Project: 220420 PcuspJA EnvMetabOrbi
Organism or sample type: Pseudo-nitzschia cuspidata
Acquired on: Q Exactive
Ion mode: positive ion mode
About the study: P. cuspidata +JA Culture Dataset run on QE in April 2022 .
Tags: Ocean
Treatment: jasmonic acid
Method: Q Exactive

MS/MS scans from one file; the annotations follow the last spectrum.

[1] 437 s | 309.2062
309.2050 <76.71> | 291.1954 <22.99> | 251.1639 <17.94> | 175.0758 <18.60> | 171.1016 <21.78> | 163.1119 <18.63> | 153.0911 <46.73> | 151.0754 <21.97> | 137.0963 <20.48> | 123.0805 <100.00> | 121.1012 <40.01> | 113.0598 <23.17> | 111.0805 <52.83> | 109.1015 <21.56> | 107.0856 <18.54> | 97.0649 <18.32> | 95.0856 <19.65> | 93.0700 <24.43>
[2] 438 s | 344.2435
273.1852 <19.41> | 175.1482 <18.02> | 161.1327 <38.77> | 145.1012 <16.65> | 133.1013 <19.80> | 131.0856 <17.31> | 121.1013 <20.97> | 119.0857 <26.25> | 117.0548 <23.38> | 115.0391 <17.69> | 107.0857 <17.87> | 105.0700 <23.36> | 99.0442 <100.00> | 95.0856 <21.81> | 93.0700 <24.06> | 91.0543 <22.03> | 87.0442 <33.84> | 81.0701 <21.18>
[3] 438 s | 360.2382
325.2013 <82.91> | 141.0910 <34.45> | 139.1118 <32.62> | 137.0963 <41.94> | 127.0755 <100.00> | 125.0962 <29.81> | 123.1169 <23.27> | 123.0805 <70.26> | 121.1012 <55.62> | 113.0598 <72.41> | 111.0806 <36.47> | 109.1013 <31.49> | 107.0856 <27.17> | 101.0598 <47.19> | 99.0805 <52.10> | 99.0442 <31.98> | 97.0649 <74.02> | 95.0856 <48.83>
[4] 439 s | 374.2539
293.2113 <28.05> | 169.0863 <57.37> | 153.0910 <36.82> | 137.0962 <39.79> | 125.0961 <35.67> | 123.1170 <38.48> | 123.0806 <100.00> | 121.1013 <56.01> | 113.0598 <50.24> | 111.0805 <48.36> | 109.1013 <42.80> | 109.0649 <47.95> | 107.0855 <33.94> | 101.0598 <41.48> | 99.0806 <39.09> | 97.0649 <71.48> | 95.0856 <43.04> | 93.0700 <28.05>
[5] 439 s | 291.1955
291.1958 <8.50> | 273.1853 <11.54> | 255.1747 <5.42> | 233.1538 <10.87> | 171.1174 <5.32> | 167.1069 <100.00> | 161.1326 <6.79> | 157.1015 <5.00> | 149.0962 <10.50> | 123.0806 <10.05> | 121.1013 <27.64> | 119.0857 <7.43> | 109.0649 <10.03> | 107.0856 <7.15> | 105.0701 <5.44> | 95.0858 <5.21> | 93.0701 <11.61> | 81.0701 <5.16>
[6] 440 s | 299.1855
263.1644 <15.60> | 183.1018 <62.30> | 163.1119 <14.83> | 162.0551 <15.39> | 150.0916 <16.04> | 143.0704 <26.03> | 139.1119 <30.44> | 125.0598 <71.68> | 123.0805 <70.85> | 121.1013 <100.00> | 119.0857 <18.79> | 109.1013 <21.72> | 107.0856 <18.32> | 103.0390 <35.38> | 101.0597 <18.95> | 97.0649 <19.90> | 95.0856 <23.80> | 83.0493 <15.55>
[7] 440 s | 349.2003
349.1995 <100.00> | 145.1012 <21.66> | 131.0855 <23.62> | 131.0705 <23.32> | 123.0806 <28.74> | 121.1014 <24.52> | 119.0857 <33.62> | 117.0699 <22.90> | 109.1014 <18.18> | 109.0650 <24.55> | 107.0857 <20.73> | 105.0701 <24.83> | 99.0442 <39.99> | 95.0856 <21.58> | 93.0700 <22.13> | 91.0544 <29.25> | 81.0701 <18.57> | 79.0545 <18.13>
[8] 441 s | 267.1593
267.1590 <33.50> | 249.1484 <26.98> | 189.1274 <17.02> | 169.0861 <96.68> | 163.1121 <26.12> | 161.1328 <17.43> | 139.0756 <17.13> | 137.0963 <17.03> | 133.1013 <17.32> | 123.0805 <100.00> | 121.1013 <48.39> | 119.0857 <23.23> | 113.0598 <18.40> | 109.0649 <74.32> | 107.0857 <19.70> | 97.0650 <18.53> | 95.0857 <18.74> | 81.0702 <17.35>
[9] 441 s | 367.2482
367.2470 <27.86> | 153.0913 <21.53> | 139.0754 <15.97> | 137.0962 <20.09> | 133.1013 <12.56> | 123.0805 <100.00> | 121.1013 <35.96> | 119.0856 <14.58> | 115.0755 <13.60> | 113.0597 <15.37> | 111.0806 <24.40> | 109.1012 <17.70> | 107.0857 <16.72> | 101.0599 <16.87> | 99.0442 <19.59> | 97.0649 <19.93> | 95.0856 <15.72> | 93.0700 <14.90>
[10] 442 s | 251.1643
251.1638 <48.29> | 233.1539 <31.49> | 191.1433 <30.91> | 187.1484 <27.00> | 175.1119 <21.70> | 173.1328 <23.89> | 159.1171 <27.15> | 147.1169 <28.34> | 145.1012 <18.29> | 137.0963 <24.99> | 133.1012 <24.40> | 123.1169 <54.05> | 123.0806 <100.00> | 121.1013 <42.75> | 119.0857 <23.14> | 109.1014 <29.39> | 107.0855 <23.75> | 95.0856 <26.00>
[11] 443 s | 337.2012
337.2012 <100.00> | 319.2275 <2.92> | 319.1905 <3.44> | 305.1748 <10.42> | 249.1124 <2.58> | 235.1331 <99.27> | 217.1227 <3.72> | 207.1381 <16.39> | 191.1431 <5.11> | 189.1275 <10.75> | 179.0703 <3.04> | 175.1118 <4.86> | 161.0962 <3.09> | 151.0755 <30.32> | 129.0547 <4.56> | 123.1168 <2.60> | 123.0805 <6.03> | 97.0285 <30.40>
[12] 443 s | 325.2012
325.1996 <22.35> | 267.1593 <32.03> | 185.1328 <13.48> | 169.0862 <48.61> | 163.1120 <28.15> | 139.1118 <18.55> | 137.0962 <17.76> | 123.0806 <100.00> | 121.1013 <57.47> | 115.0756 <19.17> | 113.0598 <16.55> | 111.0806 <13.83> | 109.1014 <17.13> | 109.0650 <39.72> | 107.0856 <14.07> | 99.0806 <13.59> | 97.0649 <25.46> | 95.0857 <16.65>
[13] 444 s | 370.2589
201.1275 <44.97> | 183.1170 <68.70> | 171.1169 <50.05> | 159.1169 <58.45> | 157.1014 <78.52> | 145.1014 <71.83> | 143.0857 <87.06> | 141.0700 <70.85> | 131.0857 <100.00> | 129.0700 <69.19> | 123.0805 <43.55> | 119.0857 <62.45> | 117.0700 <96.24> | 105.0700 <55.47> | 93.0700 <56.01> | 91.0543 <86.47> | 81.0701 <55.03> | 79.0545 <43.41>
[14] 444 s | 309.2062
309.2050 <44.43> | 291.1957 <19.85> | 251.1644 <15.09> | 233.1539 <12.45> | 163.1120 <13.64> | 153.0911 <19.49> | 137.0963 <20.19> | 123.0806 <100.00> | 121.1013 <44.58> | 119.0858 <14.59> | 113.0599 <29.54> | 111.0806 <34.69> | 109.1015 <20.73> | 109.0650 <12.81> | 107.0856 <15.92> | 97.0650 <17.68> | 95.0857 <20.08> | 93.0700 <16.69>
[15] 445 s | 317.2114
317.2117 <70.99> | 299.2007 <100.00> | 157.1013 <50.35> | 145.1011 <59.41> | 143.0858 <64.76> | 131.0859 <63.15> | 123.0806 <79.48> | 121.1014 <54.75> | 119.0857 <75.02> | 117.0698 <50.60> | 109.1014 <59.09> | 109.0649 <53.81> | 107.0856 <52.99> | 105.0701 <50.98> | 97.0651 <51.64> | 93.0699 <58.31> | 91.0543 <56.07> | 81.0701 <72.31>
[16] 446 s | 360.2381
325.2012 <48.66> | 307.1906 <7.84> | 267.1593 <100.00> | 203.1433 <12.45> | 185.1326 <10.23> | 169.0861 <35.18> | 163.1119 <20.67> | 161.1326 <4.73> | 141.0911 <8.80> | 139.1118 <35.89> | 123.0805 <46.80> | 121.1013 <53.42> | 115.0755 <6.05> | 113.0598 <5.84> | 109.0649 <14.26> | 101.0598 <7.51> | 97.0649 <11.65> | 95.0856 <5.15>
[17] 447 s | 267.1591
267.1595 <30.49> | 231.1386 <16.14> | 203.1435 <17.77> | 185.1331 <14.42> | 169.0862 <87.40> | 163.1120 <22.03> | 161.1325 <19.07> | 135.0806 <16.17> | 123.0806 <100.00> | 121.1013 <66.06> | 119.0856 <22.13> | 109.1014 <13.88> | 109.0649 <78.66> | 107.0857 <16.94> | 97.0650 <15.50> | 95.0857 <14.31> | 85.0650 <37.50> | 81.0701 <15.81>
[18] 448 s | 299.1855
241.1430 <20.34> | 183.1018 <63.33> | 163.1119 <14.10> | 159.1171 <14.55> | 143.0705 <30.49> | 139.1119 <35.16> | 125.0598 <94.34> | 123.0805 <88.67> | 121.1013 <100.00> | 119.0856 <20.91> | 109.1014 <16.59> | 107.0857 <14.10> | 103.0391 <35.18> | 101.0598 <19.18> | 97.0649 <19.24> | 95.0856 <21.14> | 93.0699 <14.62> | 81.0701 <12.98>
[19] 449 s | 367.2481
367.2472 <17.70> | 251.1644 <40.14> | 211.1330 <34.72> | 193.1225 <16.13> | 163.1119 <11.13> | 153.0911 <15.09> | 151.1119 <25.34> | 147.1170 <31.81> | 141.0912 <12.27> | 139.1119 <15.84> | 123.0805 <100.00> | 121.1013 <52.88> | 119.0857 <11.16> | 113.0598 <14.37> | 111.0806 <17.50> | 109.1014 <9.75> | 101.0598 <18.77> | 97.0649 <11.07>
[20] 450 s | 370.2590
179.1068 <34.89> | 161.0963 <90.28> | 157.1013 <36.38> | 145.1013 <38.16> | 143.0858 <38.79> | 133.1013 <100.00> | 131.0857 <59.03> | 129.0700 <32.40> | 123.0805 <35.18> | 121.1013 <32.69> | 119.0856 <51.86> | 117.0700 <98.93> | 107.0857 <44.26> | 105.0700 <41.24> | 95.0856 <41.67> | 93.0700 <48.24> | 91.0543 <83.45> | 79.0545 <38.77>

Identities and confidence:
1 (309.2062): Ion formula C18H29O4+; adduct and structure open.
Peaks: m/z 309.2050 C18H29O4+ precursor | m/z 291.1954 C18H27O3+ (H2O lost) | m/z 251.1639 C15H23O3+ (C3H6O lost) | m/z 171.1016 C9H15O3+ (C9H14O lost) | m/z 163.1119 C11H15O+ (C7H14O3 lost) | m/z 153.0911 C9H13O2+ (C9H16O2 lost) | m/z 151.0754 C9H11O2+ (C9H18O2 lost) | m/z 113.0598 C6H9O2+ (C12H20O2 lost) | m/z 111.0805 C7H11O+ (C11H18O3 lost) | m/z 109.1015 C8H13+ | m/z 107.0856 C8H11+ | m/z 97.0649 C6H9O+ | m/z 95.0856 C7H11+ | m/z 93.0700 C7H9+
2 (344.2435): Likely formula C18H30O5 ([M+NH4]+, ion C18H34NO5+). Estimated probability 0.99.
Peaks: m/z 273.1852 C18H25O2+ (H9NO3 lost) | m/z 175.1482 C13H19+ (C5H15NO5 lost) | m/z 161.1327 C12H17+ (C6H17NO5 lost) | m/z 145.1012 C11H13+ (C7H21NO5 lost) | m/z 131.0856 C10H11+ | m/z 119.0857 C9H11+ | m/z 117.0548 C5H9O3+ | m/z 115.0391 C5H7O3+ | m/z 107.0857 C8H11+ | m/z 105.0700 C8H9+ | m/z 99.0442 C5H7O2+ | m/z 95.0856 C7H11+ | m/z 93.0700 C7H9+ | m/z 91.0543 C7H7+ | m/z 87.0442 C4H7O2+ | m/z 81.0701 C6H9+
3 (360.2382): Ion formula C18H34NO6+; adduct and structure open.
Peaks: m/z 325.2013 C18H29O5+ (H2O + NH3 lost) | m/z 141.0910 C8H13O2+ | m/z 139.1118 C9H15O+ | m/z 127.0755 C7H11O2+ | m/z 125.0962 C8H13O+ | m/z 123.1169 C9H15+ | m/z 113.0598 C6H9O2+ | m/z 111.0806 C7H11O+ | m/z 109.1013 C8H13+ | m/z 107.0856 C8H11+ | m/z 101.0598 C5H9O2+ | m/z 99.0805 C6H11O+ | m/z 99.0442 C5H7O2+ | m/z 97.0649 C6H9O+ | m/z 95.0856 C7H11+
4 (374.2539): Likely formula C19H32O6 ([M+NH4]+, ion C19H36NO6+). Estimated probability 0.90.
Peaks: m/z 293.2113 C18H29O3+ (CH7NO3 lost) | m/z 169.0863 C9H13O3+ | m/z 153.0910 C9H13O2+ | m/z 125.0961 C8H13O+ | m/z 123.1170 C9H15+ | m/z 113.0598 C6H9O2+ | m/z 111.0805 C7H11O+ | m/z 109.1013 C8H13+ | m/z 109.0649 C7H9O+ | m/z 107.0855 C8H11+ | m/z 101.0598 C5H9O2+ | m/z 99.0806 C6H11O+ | m/z 97.0649 C6H9O+ | m/z 95.0856 C7H11+ | m/z 93.0700 C7H9+
5 (291.1955): Ion formula C18H27O3+; adduct and structure open. Estimated probability 1.00.
Peaks: m/z 291.1958 C18H27O3+ precursor | m/z 273.1853 C18H25O2+ (H2O lost) | m/z 255.1747 C18H23O+ (2 H2O lost) | m/z 233.1538 C15H21O2+ (C3H6O lost) | m/z 171.1174 C13H15+ (C5H12O3 lost) | m/z 167.1069 C10H15O2+ (C8H12O lost) | m/z 161.1326 C12H17+ (C6H10O3 lost) | m/z 157.1015 C12H13+ (C6H14O3 lost) | m/z 149.0962 C10H13O+ (C8H14O2 lost) | m/z 119.0857 C9H11+ (C9H16O3 lost) | m/z 109.0649 C7H9O+ (C11H18O2 lost) | m/z 107.0856 C8H11+ (C10H16O3 lost) | m/z 105.0701 C8H9+ (C10H18O3 lost) | m/z 95.0858 C7H11+ (C11H16O3 lost) | m/z 93.0701 C7H9+ (C11H18O3 lost) | m/z 81.0701 C6H9+
6 (299.1855): Ion formula C16H27O5+; adduct and structure open. Estimated probability 1.00.
Peaks: m/z 263.1644 C16H23O3+ (2 H2O lost) | m/z 183.1018 C10H15O3+ (C6H12O2 lost) | m/z 163.1119 C11H15O+ (C5H12O4 lost) | m/z 143.0704 C7H11O3+ (C9H16O2 lost) | m/z 139.1119 C9H15O+ (C7H12O4 lost) | m/z 125.0598 C7H9O2+ (C9H18O3 lost) | m/z 119.0857 C9H11+ (C7H16O5 lost) | m/z 109.1013 C8H13+ (C8H14O5 lost) | m/z 107.0856 C8H11+ (C8H16O5 lost) | m/z 103.0390 C4H7O3+ (C12H20O2 lost) | m/z 101.0597 C5H9O2+ (C11H18O3 lost) | m/z 97.0649 C6H9O+ | m/z 95.0856 C7H11+ | m/z 83.0493 C5H7O+
7 (349.2003): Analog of 7-ethenyl-1,4a,7-trimethyl-6-oxo-2,3,4,8,8a,9,10,10a-octahydrophenanthrene-1-carboxylic acid (C=CC1(C)CC2CCC3C(C)(C(=O)O)CCCC3(C)C2=CC1=O); mass difference +31.9898, +O2. Formula C20H28O5, [M+H]+. Suggests two more oxygens. Treat the relationship as a lead only.
Peaks: m/z 349.1995 C20H29O5+ precursor | m/z 145.1012 C11H13+ | m/z 131.0855 C10H11+ | m/z 119.0857 C9H11+ | m/z 117.0699 C9H9+ | m/z 109.1014 C8H13+ | m/z 109.0650 C7H9O+ | m/z 107.0857 C8H11+ | m/z 105.0701 C8H9+ | m/z 99.0442 C5H7O2+ | m/z 95.0856 C7H11+ | m/z 93.0700 C7H9+ | m/z 91.0544 C7H7+ | m/z 81.0701 C6H9+ | m/z 79.0545 C6H7+
8 (267.1593): Ion formula C15H23O4+; adduct and structure open. Estimated probability 1.00.
Peaks: m/z 267.1590 C15H23O4+ precursor | m/z 249.1484 C15H21O3+ (H2O lost) | m/z 189.1274 C13H17O+ (C2H6O3 lost) | m/z 169.0861 C9H13O3+ (C6H10O lost) | m/z 163.1121 C11H15O+ (C4H8O3 lost) | m/z 161.1328 C12H17+ (C3H6O4 lost) | m/z 139.0756 C8H11O2+ (C7H12O2 lost) | m/z 119.0857 C9H11+ (C6H12O4 lost) | m/z 113.0598 C6H9O2+ (C9H14O2 lost) | m/z 109.0649 C7H9O+ (C8H14O3 lost) | m/z 107.0857 C8H11+ (C7H12O4 lost) | m/z 97.0650 C6H9O+ (C9H14O3 lost) | m/z 95.0857 C7H11+ (C8H12O4 lost) | m/z 81.0702 C6H9+ (C9H14O4 lost)
9 (367.2482): Ion formula C21H35O5+; adduct and structure open. Estimated probability 1.00.
Peaks: m/z 367.2470 C21H35O5+ precursor | m/z 153.0913 C9H13O2+ | m/z 139.0754 C8H11O2+ | m/z 119.0856 C9H11+ | m/z 115.0755 C6H11O2+ | m/z 113.0597 C6H9O2+ | m/z 111.0806 C7H11O+ | m/z 109.1012 C8H13+ | m/z 107.0857 C8H11+ | m/z 101.0599 C5H9O2+ | m/z 99.0442 C5H7O2+ | m/z 97.0649 C6H9O+ | m/z 95.0856 C7H11+ | m/z 93.0700 C7H9+
10 (251.1643): Ion formula C15H23O3+; adduct and structure open. Estimated probability 1.00. Possibly an in-source product of 14.
Peaks: m/z 251.1638 C15H23O3+ precursor | m/z 233.1539 C15H21O2+ (H2O lost) | m/z 191.1433 C13H19O+ (C2H4O2 lost) | m/z 187.1484 C14H19+ (CH2O2 + H2O lost) | m/z 175.1119 C12H15O+ (C3H8O2 lost) | m/z 173.1328 C13H17+ (C2H6O3 lost) | m/z 159.1171 C12H15+ (C3H8O3 lost) | m/z 147.1169 C11H15+ (C4H8O3 lost) | m/z 145.1012 C11H13+ (C4H10O3 lost) | m/z 123.1169 C9H15+ (C6H8O3 lost) | m/z 119.0857 C9H11+ (C6H12O3 lost) | m/z 109.1014 C8H13+ (C7H10O3 lost) | m/z 107.0855 C8H11+ (C7H12O3 lost) | m/z 95.0856 C7H11+ (C8H12O3 lost)
11 (337.2012): Likely formula C19H28O5 ([M+H]+, ion C19H29O5+). Estimated probability 0.83.
Peaks: m/z 337.2012 C19H29O5+ precursor | m/z 305.1748 C18H25O4+ (CH4O lost) | m/z 235.1331 C14H19O3+ (C5H10O2 lost) | m/z 207.1381 C13H19O2+ (C6H10O3 lost) | m/z 191.1431 C13H19O+ (C6H10O4 lost) | m/z 189.1275 C13H17O+ (C6H12O4 lost) | m/z 175.1118 C12H15O+ (C7H14O4 lost) | m/z 151.0755 C9H11O2+ (C10H18O3 lost) | m/z 129.0547 C6H9O3+ | m/z 97.0285 C5H5O2+
12 (325.2012): Ion formula C18H29O5+; adduct and structure open.
Peaks: m/z 325.1996 C18H29O5+ precursor | m/z 267.1593 C15H23O4+ (C3H6O lost) | m/z 169.0862 C9H13O3+ (C9H16O2 lost) | m/z 163.1120 C11H15O+ (C7H14O4 lost) | m/z 139.1118 C9H15O+ (C9H14O4 lost) | m/z 115.0756 C6H11O2+ | m/z 113.0598 C6H9O2+ | m/z 111.0806 C7H11O+ | m/z 109.1014 C8H13+ | m/z 109.0650 C7H9O+ | m/z 107.0856 C8H11+ | m/z 99.0806 C6H11O+ | m/z 97.0649 C6H9O+ | m/z 95.0857 C7H11+
13 (370.2589): Ion formula C20H36NO5+; adduct and structure open. Estimated probability 1.00.
Peaks: m/z 201.1275 C14H17O+ (C6H19NO4 lost) | m/z 183.1170 C14H15+ (C6H21NO5 lost) | m/z 171.1169 C13H15+ (C7H21NO5 lost) | m/z 159.1169 C12H15+ | m/z 157.1014 C12H13+ | m/z 145.1014 C11H13+ | m/z 143.0857 C11H11+ | m/z 141.0700 C11H9+ | m/z 131.0857 C10H11+ | m/z 129.0700 C10H9+ | m/z 119.0857 C9H11+ | m/z 117.0700 C9H9+ | m/z 105.0700 C8H9+ | m/z 93.0700 C7H9+ | m/z 91.0543 C7H7+ | m/z 81.0701 C6H9+ | m/z 79.0545 C6H7+
14 (309.2062): Ion formula C18H29O4+; adduct and structure open.
Peaks: m/z 309.2050 C18H29O4+ precursor | m/z 291.1957 C18H27O3+ (H2O lost) | m/z 251.1644 C15H23O3+ (C3H6O lost) | m/z 233.1539 C15H21O2+ (C3H8O2 lost) | m/z 163.1120 C11H15O+ (C7H14O3 lost) | m/z 153.0911 C9H13O2+ (C9H16O2 lost) | m/z 119.0858 C9H11+ (C9H18O4 lost) | m/z 113.0599 C6H9O2+ (C12H20O2 lost) | m/z 111.0806 C7H11O+ (C11H18O3 lost) | m/z 109.1015 C8H13+ | m/z 109.0650 C7H9O+ | m/z 107.0856 C8H11+ | m/z 97.0650 C6H9O+ | m/z 95.0857 C7H11+ | m/z 93.0700 C7H9+
15 (317.2114): Ion formula C20H29O3+; adduct and structure open. Estimated probability 1.00.
Peaks: m/z 317.2117 C20H29O3+ precursor | m/z 299.2007 C20H27O2+ (H2O lost) | m/z 157.1013 C12H13+ (C8H16O3 lost) | m/z 145.1011 C11H13+ (C9H16O3 lost) | m/z 143.0858 C11H11+ (C9H18O3 lost) | m/z 131.0859 C10H11+ (C10H18O3 lost) | m/z 119.0857 C9H11+ (C11H18O3 lost) | m/z 117.0698 C9H9+ | m/z 109.1014 C8H13+ | m/z 109.0649 C7H9O+ | m/z 107.0856 C8H11+ | m/z 105.0701 C8H9+ | m/z 97.0651 C6H9O+ | m/z 93.0699 C7H9+ | m/z 91.0543 C7H7+ | m/z 81.0701 C6H9+
16 (360.2381): Likely formula C18H30O6 ([M+NH4]+, ion C18H34NO6+).
Peaks: m/z 325.2012 C18H29O5+ (H2O + NH3 lost) | m/z 307.1906 C18H27O4+ (2 H2O + NH3 lost) | m/z 267.1593 C15H23O4+ (C3H11NO2 lost) | m/z 185.1326 C14H17+ (C4H17NO6 lost) | m/z 169.0861 C9H13O3+ (C9H21NO3 lost) | m/z 163.1119 C11H15O+ (C7H19NO5 lost) | m/z 161.1326 C12H17+ (C6H17NO6 lost) | m/z 141.0911 C8H13O2+ | m/z 139.1118 C9H15O+ | m/z 115.0755 C6H11O2+ | m/z 113.0598 C6H9O2+ | m/z 109.0649 C7H9O+ | m/z 101.0598 C5H9O2+ | m/z 97.0649 C6H9O+ | m/z 95.0856 C7H11+
17 (267.1591): Ion formula C15H23O4+; adduct and structure open. Estimated probability 1.00.
Peaks: m/z 267.1595 C15H23O4+ precursor | m/z 231.1386 C15H19O2+ (2 H2O lost) | m/z 203.1435 C14H19O+ (CH2O2 + H2O lost) | m/z 185.1331 C14H17+ (CH6O4 lost) | m/z 169.0862 C9H13O3+ (C6H10O lost) | m/z 163.1120 C11H15O+ (C4H8O3 lost) | m/z 161.1325 C12H17+ (C3H6O4 lost) | m/z 135.0806 C9H11O+ (C6H12O3 lost) | m/z 119.0856 C9H11+ (C6H12O4 lost) | m/z 109.1014 C8H13+ (C7H10O4 lost) | m/z 109.0649 C7H9O+ (C8H14O3 lost) | m/z 107.0857 C8H11+ (C7H12O4 lost) | m/z 97.0650 C6H9O+ (C9H14O3 lost) | m/z 95.0857 C7H11+ (C8H12O4 lost) | m/z 85.0650 C5H9O+ (C10H14O3 lost) | m/z 81.0701 C6H9+ (C9H14O4 lost)
18 (299.1855): Ion formula C16H27O5+; adduct and structure open. Estimated probability 1.00.
Peaks: m/z 241.1430 C13H21O4+ (C3H6O lost) | m/z 183.1018 C10H15O3+ (C6H12O2 lost) | m/z 163.1119 C11H15O+ (C5H12O4 lost) | m/z 159.1171 C12H15+ (C4H12O5 lost) | m/z 143.0705 C7H11O3+ (C9H16O2 lost) | m/z 139.1119 C9H15O+ (C7H12O4 lost) | m/z 125.0598 C7H9O2+ (C9H18O3 lost) | m/z 119.0856 C9H11+ (C7H16O5 lost) | m/z 109.1014 C8H13+ (C8H14O5 lost) | m/z 107.0857 C8H11+ (C8H16O5 lost) | m/z 103.0391 C4H7O3+ (C12H20O2 lost) | m/z 101.0598 C5H9O2+ (C11H18O3 lost) | m/z 97.0649 C6H9O+ | m/z 95.0856 C7H11+ | m/z 93.0699 C7H9+ | m/z 81.0701 C6H9+
19 (367.2481): Ion formula C21H35O5+; adduct and structure open.
Peaks: m/z 367.2472 C21H35O5+ precursor | m/z 251.1644 C15H23O3+ (C6H12O2 lost) | m/z 211.1330 C12H19O3+ (C9H16O2 lost) | m/z 193.1225 C12H17O2+ (C9H18O3 lost) | m/z 163.1119 C11H15O+ | m/z 153.0911 C9H13O2+ | m/z 151.1119 C10H15O+ | m/z 147.1170 C11H15+ | m/z 141.0912 C8H13O2+ | m/z 139.1119 C9H15O+ | m/z 119.0857 C9H11+ | m/z 113.0598 C6H9O2+ | m/z 111.0806 C7H11O+ | m/z 109.1014 C8H13+ | m/z 101.0598 C5H9O2+ | m/z 97.0649 C6H9O+
20 (370.2590): Level 3: related to the [M+NH4]+ ion of 7-hydroxy-1,4a-dimethyl-9-oxo-7-propan-2-yl-2,3,4,4b,5,6,10,10a-octahydrophenanthrene-1-carboxylic acid, CC(C)C1(O)C=C2C(=O)CC3C(C)(C(=O)O)CCCC3(C)C2CC1, with +H2O (+18.0106 Da). Ion formula C20H36NO5+. Treat the relationship as a lead only.
Peaks: m/z 161.0963 C11H13O+ | m/z 157.1013 C12H13+ | m/z 145.1013 C11H13+ | m/z 143.0858 C11H11+ | m/z 131.0857 C10H11+ | m/z 129.0700 C10H9+ | m/z 119.0856 C9H11+ | m/z 117.0700 C9H9+ | m/z 107.0857 C8H11+ | m/z 105.0700 C8H9+ | m/z 95.0856 C7H11+ | m/z 93.0700 C7H9+ | m/z 91.0543 C7H7+ | m/z 79.0545 C6H7+
